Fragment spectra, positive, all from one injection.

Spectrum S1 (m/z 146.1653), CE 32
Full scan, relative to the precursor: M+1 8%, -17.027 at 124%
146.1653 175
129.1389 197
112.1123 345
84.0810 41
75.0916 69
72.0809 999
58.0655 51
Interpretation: Neutral formula C7H19N3 ([M+H]+); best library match spermidine, SMILES N(CCCN)CCCCN. No standard was run, so an isomer is possible. Class: Organic nitrogen compounds > Organonitrogen compounds. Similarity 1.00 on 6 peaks. RT = 0.4 min.
Fragment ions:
- 58.0655 = C3H8N+ (loss of C4H12N2)
- 72.0809 = C4H10N+ (piece *CCCCN)
- 75.0916 = C3H11N2+ (loss of C4H9N)
- 129.1389 = C7H17N2+ (loss of NH3)
- 146.1653 = precursor

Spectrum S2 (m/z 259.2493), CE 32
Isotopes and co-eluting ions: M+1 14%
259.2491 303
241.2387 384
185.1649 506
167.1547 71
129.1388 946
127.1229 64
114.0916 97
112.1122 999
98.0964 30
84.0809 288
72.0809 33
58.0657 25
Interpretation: Level 3: related to the [M+H]+ ion of N1-acetylspermine, CC(=O)NCCCNCCCCNCCCN, with +CH2 (+14.0157 Da). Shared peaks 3, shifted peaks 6. That gives C13H30N4O ([M+H]+). The formula is firmer than the structure. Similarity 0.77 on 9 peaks. RT = 0.4 min.
Fragment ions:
- 58.0657 = C3H8N+
- 72.0809 = C4H10N+
- 84.0809 = C5H10N+
- 98.0964 = C6H12N+
- 112.1122 = C7H14N+
- 114.0916 = C6H12NO+
- 129.1388 = C7H17N2+
- 185.1649 = C10H21N2O+ (loss of C3H10N2)
- 241.2387 = C13H29N4+ (loss of H2O)
- 259.2491 = precursor

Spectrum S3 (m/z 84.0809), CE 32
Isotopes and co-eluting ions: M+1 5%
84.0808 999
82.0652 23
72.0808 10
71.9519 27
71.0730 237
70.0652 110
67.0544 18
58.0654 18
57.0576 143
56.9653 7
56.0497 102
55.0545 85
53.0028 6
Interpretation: Ion formula C5H10N+; adduct and structure open. RT = 0.4 min.
Fragment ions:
- 55.0545 = C4H7+ (loss of CH3N)
- 56.0497 = C3H6N+ (loss of C2H4)
- 58.0654 = C3H8N+ (loss of C2H2)
- 67.0544 = C5H7+ (loss of NH3)
- 70.0652 = C4H8N+ (loss of CH2)
- 84.0808 = precursor

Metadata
Organism: Homo sapiens
Acquired on: Thermo Q Exactive HF-X Orbitrap
Material: seminal plasma
Clinical group: normal semen quality
Birth outcome: Live birth
Sample metadata: seminal quality: NSQ; chromatography: Reversed phase; Acquity UPLC HSS T3 C18 (100 x 2.1mm, 1.8um)
Data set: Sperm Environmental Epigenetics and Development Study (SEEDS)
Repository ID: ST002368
